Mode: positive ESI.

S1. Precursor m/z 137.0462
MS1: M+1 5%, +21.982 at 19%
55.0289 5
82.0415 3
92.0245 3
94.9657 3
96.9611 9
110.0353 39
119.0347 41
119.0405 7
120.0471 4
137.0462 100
C5H5N4O+; most likely C5H4N4O as [M+H]+. No structure assigned. Elutes at 1.3 min. Energy setting: 15.
Fragment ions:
  137.0462 = precursor
  119.0347 = C5H3N4+ (H2O lost)
  110.0353 = C4H4N3O+ (HCN lost)
  92.0245 = C4H2N3+ (CH3NO lost)
  55.0289 = C2H3N2+ (C3H2N2O lost)

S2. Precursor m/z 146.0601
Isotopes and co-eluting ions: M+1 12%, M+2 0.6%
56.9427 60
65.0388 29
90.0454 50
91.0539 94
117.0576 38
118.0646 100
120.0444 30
Ion formula C9H8NO+; adduct and structure open. Elutes at 1.4 min. Energy setting: 15.
Fragment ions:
  120.0444 = C7H6NO+ (C2H2 lost)
  118.0646 = C8H8N+ (CO lost)
  117.0576 = C8H7N+•
  91.0539 = C7H7+ (C2HNO lost)
  65.0388 = C5H5+ (C4H3NO lost)

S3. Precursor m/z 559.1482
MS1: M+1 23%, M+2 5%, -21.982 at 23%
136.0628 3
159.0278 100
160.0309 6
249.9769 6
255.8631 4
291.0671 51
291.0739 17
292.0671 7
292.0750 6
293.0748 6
Ion formula C20H24N8NaO10+; adduct and structure open. Class: Purine nucleosides. Elutes at 1.6 min. Energy setting: 15.

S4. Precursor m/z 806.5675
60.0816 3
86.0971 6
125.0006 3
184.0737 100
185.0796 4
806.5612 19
[M+H]+ of PC 38:6, C46H80NO8P. Elutes at 6.2 min. Energy setting: 15.
Fragment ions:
  184.0737 = C5H15NO4P+
  86.0971 = C5H12N+

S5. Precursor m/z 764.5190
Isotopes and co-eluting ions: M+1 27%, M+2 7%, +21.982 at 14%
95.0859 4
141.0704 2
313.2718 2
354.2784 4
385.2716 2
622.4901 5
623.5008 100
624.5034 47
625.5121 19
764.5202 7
Fragments are those of a phosphatidylethanolamine. Mass fits PE 38:6, C43H74NO8P, as [M+H]+. Only the total of carbons and double bonds is known. Elutes at 6.3 min. Energy setting: 15.

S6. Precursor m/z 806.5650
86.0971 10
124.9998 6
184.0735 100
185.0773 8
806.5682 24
[M+H]+ of PC 38:6, C46H80NO8P. Elutes at 6.3 min. Energy setting: 15.
Fragment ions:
  806.5682 = precursor
  184.0735 = C5H15NO4P+
  124.9998 = C2H6O4P+
  86.0971 = C5H12N+

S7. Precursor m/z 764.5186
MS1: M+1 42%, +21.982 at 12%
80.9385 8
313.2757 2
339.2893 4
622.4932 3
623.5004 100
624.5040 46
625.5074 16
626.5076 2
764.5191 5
PE 38:6, C43H74NO8P, [M+H]+; phosphatidylethanolamine by its class-specific fragments. Elutes at 6.4 min. Energy setting: 15.

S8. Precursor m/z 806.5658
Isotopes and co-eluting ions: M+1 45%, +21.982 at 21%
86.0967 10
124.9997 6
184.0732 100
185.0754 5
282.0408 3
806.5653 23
Lipid: PC 38:6 (C46H80NO8P, [M+H]+). Only the total of carbons and double bonds is known. Elutes at 6.4 min. Energy setting: 15.
Fragment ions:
  806.5653 = precursor
  184.0732 = C5H15NO4P+
  124.9997 = C2H6O4P+
  86.0967 = C5H12N+

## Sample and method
Instrument: Waters SYNAPT G2-S
